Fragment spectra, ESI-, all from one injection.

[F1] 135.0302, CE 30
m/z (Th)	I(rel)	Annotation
59.014	11	C2H3O2- (loss of C2H4O3)
68.936	9
75.009	27	C2H3O3- (loss of C2H4O2)
87.009	100	C3H3O3- (loss of CH4O2)
121.048	11
135.030	89	C4H7O5- (precursor)
Interpretation: Composition C4H7O5-; not identified further. (p = 1.00). Observed at 0.8 min.

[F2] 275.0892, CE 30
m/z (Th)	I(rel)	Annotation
82.030	3
84.046	3
102.056	18	C4H8NO2-
127.051	10	C5H7N2O2-
128.035	100	C5H6NO3-
129.039	3
146.046	64	C5H8NO4-
169.098	5	C8H13N2O2-
173.093	2
195.078	3
213.088	6	C9H13N2O4- (loss of CH2O3)
239.068	6	C10H11N2O5- (loss of 2 H2O)
257.078	15	C10H13N2O6- (loss of H2O)
275.089	57	C10H15N2O7- (precursor)
Interpretation: Composition C10H15N2O7-; not identified further. Likely class: Carboxylic acids and derivatives. (p = 1.00). Observed at 0.8 min.

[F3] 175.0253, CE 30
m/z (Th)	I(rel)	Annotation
59.014	11	C2H3O2-
69.035	4	C4H5O-
71.014	22	C3H3O2-
72.993	6	C2HO3-
73.030	50	C3H5O2-
85.030	27	C4H5O2- (loss of C2H2O4)
87.009	100	C3H3O3- (loss of C3H4O3)
95.014	5	C5H3O2- (loss of CH4O4)
101.024	7	C4H5O3- (loss of C2H2O3)
103.040	8	C4H7O3- (loss of C2O3)
113.025	20	C5H5O3- (loss of CH2O3)
131.035	6	C5H7O4- (loss of CO2)
131.046	5
131.082	4
132.087	13
157.014	13	C6H5O5- (loss of H2O)
158.046	6
175.025	10	C6H7O6- (precursor)
Interpretation: Composition C6H7O6-; not identified further. (p = 1.00). Observed at 0.8 min.

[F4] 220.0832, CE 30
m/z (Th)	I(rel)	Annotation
59.014	100	C2H3O2-
71.014	21	C3H3O2-
72.993	10	C2HO3-
73.030	6
80.965	5
83.014	6	C4H3O2-
85.030	9
87.009	25
88.040	8
89.025	31	C3H5O3-
100.041	46	C4H6NO2-
101.025	42	C4H5O3-
119.035	30	C4H7O4-
129.019	9
147.030	12
161.046	10
202.073	10
220.084	14	C8H14NO6- (precursor)
Interpretation: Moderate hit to N-acetylglucosamine, CC(=O)NC1C(O)OC(CO)C(O)C1O; C8H15NO6 as [M-H]-. The formula is firmer than the structure. The spectrum does not separate it from N-Acetyl-D-Mannosamine (CC(O)=NC(C=O)C(O)C(O)C(O)CO). (Organooxygen compounds). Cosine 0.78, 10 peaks. Observed at 0.8 min.

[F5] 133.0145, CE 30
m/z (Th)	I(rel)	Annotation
71.014	43	C3H3O2- (loss of CH2O3)
72.993	8	C2HO3- (loss of C2H4O2)
89.025	5	C3H5O3- (loss of CO2)
107.118	3
115.004	100	C4H3O4- (loss of H2O)
133.014	30	C4H5O5- (precursor)
Interpretation: Composition C4H5O5-; not identified further. Likely class: Hydroxy acids and derivatives. (p = 1.00). Observed at 0.8 min.

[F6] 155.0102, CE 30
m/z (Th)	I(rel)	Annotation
111.020	100	C4H3N2O2- (loss of CO2)
Interpretation: C5H3N2O4-; most likely C5H4N2O4 as [M-H]-. No structure assigned. (p = 0.99). Observed at 0.9 min.
Possible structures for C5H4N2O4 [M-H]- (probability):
  Orotic acid, O=C(O)c1cc(O)nc(O)n1, p=0.36
  something else, p=0.64

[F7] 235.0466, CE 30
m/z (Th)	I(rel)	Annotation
71.014	5	C3H3O2-
73.030	7	C3H5O2-
74.025	4
85.030	5	C4H5O2-
87.009	100	C3H3O3-
97.029	4
101.024	4	C4H5O3-
113.024	4	C5H5O3-
125.024	5	C6H5O3-
127.040	6	C6H7O3-
129.019	30	C5H5O4-
145.014	8	C5H5O5- (loss of C3H6O3)
146.046	5
147.030	4	C5H7O5- (loss of C3H4O3)
151.026	3
155.035	5	C7H7O4- (loss of CH4O4)
217.036	4
235.047	16	C8H11O8- (precursor)
Interpretation: Composition C8H11O8-; not identified further. (p = 1.00). Observed at 0.9 min.

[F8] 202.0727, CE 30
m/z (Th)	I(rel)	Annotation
58.030	1	C2H4NO-
59.014	16	C2H3O2-
71.014	2	C3H3O2-
74.025	1	C2H4NO2-
83.014	1	C4H3O2-
84.046	21	C4H6NO-
100.040	1	C4H6NO2-
112.040	2	C5H6NO2- (loss of C3H6O3)
116.072	1	C5H10NO2- (loss of C3H2O3)
122.061	1	C7H8NO- (loss of CH4O4)
138.056	1	C7H8NO2- (loss of CH2O2 + H2O)
140.072	14	C7H10NO2- (loss of CH2O3)
156.031	1	C6H6NO4- (loss of C2H6O)
156.067	11	C7H10NO3- (loss of CH2O2)
158.082	6	C7H12NO3- (loss of CO2)
173.093	2
184.062	7	C8H10NO4- (loss of H2O)
202.072	100	C8H12NO5- (precursor)
Interpretation: Composition C8H12NO5-; not identified further. (p = 1.00). Observed at 0.9 min.

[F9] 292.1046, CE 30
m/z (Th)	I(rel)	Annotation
58.030	3
59.014	2
78.959	3
83.014	8	C4H3O2-
87.009	3
89.025	100	C3H5O3-
110.985	7
130.087	4	C6H12NO2-
140.036	3
142.051	15	C6H8NO3-
274.131	3
292.105	16	C11H18NO8- (precursor)
Interpretation: C11H18NO8-; most likely C11H19NO8 as [M-H]-. No structure assigned. Likely class: Organooxygen compounds. (p = 0.97). Observed at 0.9 min.
Possible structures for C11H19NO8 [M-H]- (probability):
  N-Acetylmuramic acid, CC(=O)NC(C=O)C(OC(C)C(=O)O)C(O)C(O)CO, p=0.75
  CC(=O)OC1OC(CO)C(O)C(OC(C)C(=O)O)C1N, p=0.03
  something else, p=0.22

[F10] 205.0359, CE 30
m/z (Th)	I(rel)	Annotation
72.993	22	C2HO3-
75.009	10	C2H3O3-
81.035	21	C5H5O-
85.030	7	C4H5O2-
87.009	11	C3H3O3-
99.009	17	C4H3O3-
99.045	10	C5H7O2-
101.024	8	C4H5O3-
113.024	12	C5H5O3- (loss of C2H4O4)
115.040	6	C5H7O3- (loss of C2H2O4)
117.020	7	C4H5O4- (loss of C3H4O3)
125.024	100	C6H5O3- (loss of CH4O4)
131.035	7	C5H7O4- (loss of C2H2O3)
143.035	16	C6H7O4- (loss of CH2O3)
145.015	13	C5H5O5- (loss of C2H4O2)
157.063	6
187.025	17	C7H7O6- (loss of H2O)
205.036	96	C7H9O7- (precursor)
Interpretation: Composition C7H9O7-; not identified further. (p = 1.00). Observed at 0.9 min.

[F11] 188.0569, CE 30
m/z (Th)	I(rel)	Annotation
58.030	8	C2H4NO-
59.014	35	C2H3O2- acetate or sugar cross-ring ion
74.025	3	C2H4NO2- glycinate
85.030	5	C4H5O2-
100.041	5	C4H6NO2- (loss of C3H4O3)
100.077	19	C5H10NO- (loss of C2O4)
102.056	77	C4H8NO2- (loss of C3H2O3)
104.035	5
116.072	4
126.056	10	C6H8NO2- (loss of CH2O3)
128.035	100	C5H6NO3- from *CC(NC(C)=O)C(=O)O
144.030	5
144.067	40	C6H10NO3- (loss of CO2)
145.062	7
145.098	7
146.046	11	C5H8NO4- (loss of C2H2O)
170.046	30	C7H8NO4- (loss of H2O)
188.057	54	C7H10NO5- (precursor)
Interpretation: C7H11NO5, seen as [M-H]-. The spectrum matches N-acetyl-dl-glutamic acid, CC(=O)NC(CCC(=O)O)C(=O)O (MSI level 2). (Organic acids and derivatives > Carboxylic acids and derivatives). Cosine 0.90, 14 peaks. Observed at 0.9 min.

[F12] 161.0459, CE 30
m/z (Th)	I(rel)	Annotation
59.014	5	C2H3O2-
71.014	22	C3H3O2- (loss of C3H6O3)
73.030	10	C3H5O2- (loss of C3H4O3)
85.030	14	C4H5O2- (loss of C2H4O3)
87.009	100	C3H3O3- (loss of C3H6O2)
95.014	5	C5H3O2- (loss of CH6O3)
99.045	22	C5H7O2- (loss of CH2O3)
101.024	4
113.025	9	C5H5O3- (loss of CH4O2)
117.056	2
143.035	3
161.046	13	C6H9O5- (precursor)
Interpretation: Composition C6H9O5-; not identified further. (p = 1.00). Observed at 0.9 min.

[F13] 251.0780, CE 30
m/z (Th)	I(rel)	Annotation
59.014	7	C2H3O2-
71.014	8	C3H3O2-
72.993	3	C2HO3-
73.030	5	C3H5O2-
85.030	7	C4H5O2-
87.009	68	C3H3O3-
89.024	4	C3H5O3-
99.009	2
101.024	9	C4H5O3-
105.019	2
113.024	4	C5H5O3-
129.019	2
131.035	3	C5H7O4-
135.031	35	C5H3N4O-
143.035	2
161.046	9	C7H5N4O- (loss of C3H6O3)
177.041	3
251.078	100	C10H11N4O4- (precursor)
Interpretation: Composition C10H11N4O4-; not identified further. (p = 0.94). Observed at 0.9 min.

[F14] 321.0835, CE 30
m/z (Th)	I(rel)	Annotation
59.014	8	C2H3O2-
71.014	9	C3H3O2-
73.030	5	C3H5O2-
75.009	10	C2H3O3-
78.959	5
85.030	24	C4H5O2-
87.009	39	C3H3O3-
89.024	6	C3H5O3-
97.030	5	C5H5O2-
101.024	10	C4H5O3-
103.004	5	C3H3O4-
110.985	5
113.025	10	C5H5O3-
115.004	16	C4H3O4-
141.020	10	C6H5O4-
157.014	9	C6H5O5-
175.026	7	C6H7O6-
321.083	100	C12H17O10- (precursor)
Interpretation: Composition C12H17O10-; not identified further. (p = 1.00). Observed at 0.9 min.

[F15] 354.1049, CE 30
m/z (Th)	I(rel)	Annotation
59.014	9	C2H3O2-
61.988	9
71.014	15	C3H3O2-
78.959	11
87.009	10	C3H3O3-
89.024	15	C3H5O3-
101.024	10	C4H5O3-
110.985	26
113.024	9	C5H5O3-
114.056	9	C5H8NO2-
115.004	20	C4H3O4-
131.083	24
132.031	9	C4H6NO4-
133.014	100	C4H5O5-
133.051	57	C5H9O4-
135.032	14
174.089	23
202.072	21	C8H12NO5-
Interpretation: Composition C12H20NO11-; not identified further. This ion alone may not settle the call. (p = 0.94). Observed at 0.9 min.

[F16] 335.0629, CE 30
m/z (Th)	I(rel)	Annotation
71.014	13	C3H3O2-
73.029	8	C3H5O2-
85.030	13	C4H5O2-
87.009	22	C3H3O3-
96.970	14
113.024	7	C5H5O3-
115.004	23	C4H3O4-
117.019	23	C4H5O4-
127.040	6	C6H7O3-
135.031	7
139.040	9	C7H7O3-
151.026	13
165.020	22	C8H5O4-
169.051	8	C8H9O4-
173.094	7
175.025	55	C6H7O6-
251.078	14	C9H15O8- (loss of C3O3)
335.063	100	C12H15O11- (precursor)
Interpretation: Composition C12H15O11-; not identified further. (p = 0.96). Observed at 0.9 min.

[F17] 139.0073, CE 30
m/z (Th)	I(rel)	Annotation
79.958	23
94.981	10	CH3O3S- (loss of C2H4O)
139.007	100	C3H7O4S- (precursor)
Interpretation: C3H7O4S-; most likely C3H8O4S as [M-H]-. No structure assigned. (p = 0.94). Observed at 0.9 min.
Possible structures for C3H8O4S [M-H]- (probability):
  2-hydroxypropane-1-sulfonic acid, CC(O)CS(=O)(=O)O, p=0.08
  3-hydroxypropane-1-sulfonic acid, O=S(=O)(O)CCCO, p=0.06
  something else, p=0.86

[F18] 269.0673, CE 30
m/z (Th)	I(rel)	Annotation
71.014	4	C3H3O2-
72.993	14	C2HO3-
89.025	22	C3H5O3-
99.009	4	C4H3O3-
115.004	4	C4H3O4-
117.019	5	C4H5O4-
123.046	6	C7H7O2-
125.024	7	C6H5O3-
133.014	11	C4H5O5-
139.040	9	C7H7O3-
153.020	4	C7H5O4-
167.035	4	C8H7O4-
177.055	5	C10H9O3- (loss of C2H4O4)
195.066	6	C10H11O4- (loss of C2H2O3)
209.046	4	C10H9O5- (loss of C2H4O2)
239.056	7	C11H11O6- (loss of CH2O)
251.056	12	C12H11O6- (loss of H2O)
269.067	100	C12H13O7- (precursor)
Interpretation: Composition C12H13O7-; not identified further. (p = 1.00). Observed at 0.9 min.

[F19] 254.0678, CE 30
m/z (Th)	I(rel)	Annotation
84.046	14	C4H6NO-
94.030	7	C5H4NO-
95.014	18	C5H3O2-
97.029	7	C5H5O2-
117.019	6	C4H5O4-
124.040	10	C6H6NO2-
125.024	22	C6H5O3-
128.035	16	C5H6NO3-
136.077	5	C8H10NO-
162.056	7	C9H8NO2- (loss of C2H4O4)
166.051	4	C8H8NO3- (loss of C3H4O3)
178.051	7	C9H8NO3- (loss of C2H4O3)
180.067	84	C9H10NO3- (loss of C2H2O3)
181.070	3
192.067	5	C10H10NO3- (loss of CH2O3)
210.077	43	C10H12NO4- (loss of CO2)
236.057	4	C11H10NO5- (loss of H2O)
254.068	100	C11H12NO6- (precursor)
Interpretation: Composition C11H12NO6-; not identified further. (p = 1.00). Observed at 0.9 min.

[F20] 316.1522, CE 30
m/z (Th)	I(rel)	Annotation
74.025	14	C2H4NO2-
87.009	7	C3H3O3-
88.040	17	C3H6NO2-
102.056	11	C4H8NO2-
115.004	13	C4H3O4-
117.019	36	C4H5O4-
128.035	33	C5H6NO3-
132.031	10	C4H6NO4-
146.046	11	C5H8NO4-
168.030	13	C7H6NO4-
169.099	8	C8H13N2O2-
187.109	19	C8H15N2O3-
200.141	19	C9H18N3O2-
201.125	10	C9H17N2O3-
223.109	8	C11H15N2O3- (loss of C2H7NO3)
272.161	12	C12H22N3O4- (loss of CO2)
298.140	18	C13H20N3O5- (loss of H2O)
316.152	100	C13H22N3O6- (precursor)
Interpretation: Ion formula probably C13H22N3O6-. (p = 0.84). Observed at 0.9 min.
Possible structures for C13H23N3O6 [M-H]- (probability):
  Leu-Ala-Asp, CC(C)CC(N)C(=O)NC(C)C(=O)NC(CC(=O)O)C(=O)O, p=0.07
  gamma-Glu-Leu-Gly, CC(C)CC(NC(=O)CCC(N)C(=O)O)C(=O)NCC(=O)O, p=0.04
  Leu-Gly-Glu, CC(C)CC(N)C(=O)NCC(=O)NC(CCC(=O)O)C(=O)O, p=0.03
  something else, p=0.86

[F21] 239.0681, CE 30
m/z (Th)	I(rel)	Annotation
66.035	3
94.030	21	C5H4NO-
109.041	12	C5H5N2O-
111.009	5	C5H3O3-
113.024	3
114.020	12	C4H4NO3-
124.041	100	C6H6NO2-
125.025	6	C6H5O3-
125.044	2
139.040	3
154.976	20
182.023	4
195.078	2
239.067	4	C10H11N2O5- (precursor)
Interpretation: C10H11N2O5-; most likely C10H12N2O5 as [M-H]-. No structure assigned. Likely class: Carboxylic acids and derivatives. (p = 0.95). Observed at 0.9 min.

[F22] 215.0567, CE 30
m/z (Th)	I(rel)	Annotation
73.030	28	C3H5O2-
87.009	22	C3H3O3-
99.045	16	C5H7O2-
114.056	29
116.071	23
117.020	86	C4H5O4- (loss of C5H6O2)
128.035	23
139.040	34	C7H7O3- (loss of C2H4O3)
153.056	100	C8H9O3- (loss of CH2O3)
154.051	20
155.035	23	C7H7O4- (loss of C2H4O2)
167.035	23	C8H7O4- (loss of CH4O2)
171.078	35
171.150	31
197.045	18	C9H9O5- (loss of H2O)
198.041	21
201.011	57
215.055	72	C9H11O6- (precursor)
Interpretation: Composition C9H11O6-; not identified further. (p = 0.96). Observed at 0.9 min.

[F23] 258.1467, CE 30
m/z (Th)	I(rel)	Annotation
70.030	5	C3H4NO-
73.029	5	C3H5O2-
74.025	6	C2H4NO2-
88.041	19	C3H6NO2-
117.019	11	C4H5O4-
118.023	5
128.035	10	C5H6NO3-
130.088	44	C6H12NO2-
143.119	9	C7H15N2O-
155.120	5	C8H15N2O-
169.099	6	C8H13N2O2- (loss of C3H7NO2)
196.098	4	C10H14NO3- (loss of CH6N2O)
196.146	9	C10H18N3O- (loss of CH2O3)
197.130	13	C10H17N2O2- (loss of CH3NO2)
213.958	4
214.157	6	C10H20N3O2- (loss of CO2)
241.120	8	C11H17N2O4- (loss of NH3)
258.146	100	C11H20N3O4- (precursor)
Interpretation: Ion formula probably C11H20N3O4-. Likely class: Carboxylic acids and derivatives. (p = 0.82). Observed at 1.0 min.

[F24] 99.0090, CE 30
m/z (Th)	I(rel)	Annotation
55.019	33	C3H3O- (loss of CO2)
70.084	5
71.014	16	C3H3O2- (loss of CO)
80.963	8
81.953	9
99.009	100	C4H3O3- (precursor)
Interpretation: C4H3O3-; most likely C4H4O3 as [M-H]-. No structure assigned. (p = 0.95). Observed at 1.0 min.
Possible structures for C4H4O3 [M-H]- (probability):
  Succinic anhydride, O=C1CCC(=O)O1, p=0.30
  Vinylglyoxylate, C=CC(=O)C(=O)O, p=0.13
  4-oxobut-3-enoic acid, O=C=CCC(=O)O, p=0.04
  something else, p=0.53

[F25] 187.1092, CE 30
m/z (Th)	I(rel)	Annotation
59.014	6	C2H3O2-
68.943	7
73.041	18	C2H5N2O-
88.040	7	C3H6NO2- (loss of C5H9NO)
99.045	7	C5H7O2- (loss of C3H8N2O)
99.926	7
100.040	8	C4H6NO2- (loss of C4H9NO)
102.056	7	C4H8NO2- (loss of C4H7NO)
125.025	7
128.035	9	C5H6NO3- (loss of C3H9N)
130.087	47	C6H12NO2- (loss of C2H3NO)
142.088	12	C7H12NO2- (loss of CH3NO)
143.119	65	C7H15N2O- (loss of CO2)
144.067	7	C6H10NO3- (loss of C2H5N)
144.103	6	C7H14NO2- (loss of HNCO)
145.098	8	C6H13N2O2- (loss of C2H2O)
170.046	6
187.109	100	C8H15N2O3- (precursor)
Interpretation: C8H15N2O3-; most likely C8H16N2O3 as [M-H]-. No structure assigned. Likely class: Carboxylic acids and derivatives. (p = 0.94). Observed at 1.0 min.
Possible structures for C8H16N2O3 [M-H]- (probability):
  Gly-Leu, CC(C)CC(NC(=O)CN)C(=O)O, p=0.27
  Gly-Ile, CCC(C)C(NC(=O)CN)C(=O)O, p=0.11
  Ala-Val, CC(N)C(=O)NC(C(=O)O)C(C)C, p=0.04
  something else, p=0.58

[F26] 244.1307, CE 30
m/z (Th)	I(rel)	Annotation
58.030	8	C2H4NO-
70.030	7	C3H4NO-
74.025	9	C2H4NO2-
85.029	7	C4H5O2-
88.040	11	C3H6NO2-
98.025	32	C4H4NO2-
113.036	37	C4H5N2O2-
116.072	24	C5H10NO2-
128.035	24	C5H6NO3-
128.072	10	C6H10NO2-
130.087	100	C6H12NO2-
141.104	23	C7H13N2O-
183.115	11	C9H15N2O2- (loss of CH3NO2)
184.074	11	C9H12O4-•
200.142	7
210.078	8
227.104	24	C10H15N2O4- (loss of NH3)
244.131	67	C10H18N3O4- (precursor)
Interpretation: C10H18N3O4-; most likely C10H19N3O4 as [M-H]-. No structure assigned. Likely class: Carboxylic acids and derivatives. (p = 0.94). Observed at 1.0 min.
Possible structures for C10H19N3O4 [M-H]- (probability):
  Asn-Leu, CC(C)CC(NC(=O)C(N)CC(N)=O)C(=O)O, p=0.06
  Asparaginyl-Isoleucine, CCC(C)C(NC(=O)C(N)CC(N)=O)C(=O)O, p=0.06
  something else, p=0.88

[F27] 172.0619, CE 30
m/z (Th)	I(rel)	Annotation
58.030	6	C2H4NO-
73.029	6	C3H5O2- (loss of C4H5NO2)
74.025	5	C2H4NO2- (loss of C5H6O2)
84.046	16	C4H6NO- (loss of C3H4O3)
85.030	5	C4H5O2- (loss of C3H5NO2)
88.040	9	C3H6NO2- (loss of C4H4O2)
104.969	4
110.061	8	C6H8NO- (loss of CH2O3)
111.045	10	C6H7O2- (loss of CH3NO2)
126.056	11	C6H8NO2- (loss of CH2O2)
128.072	68	C6H10NO2- (loss of CO2)
128.965	6
130.052	7	C5H8NO3- (loss of C2H2O)
131.083	7
155.036	6	C7H7O4- (loss of NH3)
172.062	100	C7H10NO4- (precursor)
Interpretation: Composition C7H10NO4-; not identified further. Likely class: Carboxylic acids and derivatives. (p = 1.00). Observed at 1.0 min.

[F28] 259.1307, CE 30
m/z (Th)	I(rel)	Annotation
88.041	5	C3H6NO2-
96.960	3
117.020	5	C4H5O4-
128.035	21	C5H6NO3-
130.087	100	C6H12NO2-
131.092	4
148.868	3
171.151	12	C9H19N2O- (loss of C2O4)
197.130	16	C10H17N2O2- (loss of CH2O3)
215.140	5	C10H19N2O3- (loss of CO2)
241.120	28	C11H17N2O4- (loss of H2O)
242.765	3
259.128	46	C11H19N2O5- (precursor)
Interpretation: Composition C11H19N2O5-; not identified further. Likely class: Carboxylic acids and derivatives. (p = 1.00). Observed at 1.0 min.

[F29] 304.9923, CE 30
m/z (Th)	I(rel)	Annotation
71.014	4	C3H3O2-
115.004	25	C4H3O4-
133.014	100	C4H5O5-
159.046	4
217.088	2
Interpretation: Best formula C6H11O12P as [M-H]-; not identified further. Observed at 1.2 min.

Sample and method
Acquired on: Thermo Scientific Q Exactive Plus
Repository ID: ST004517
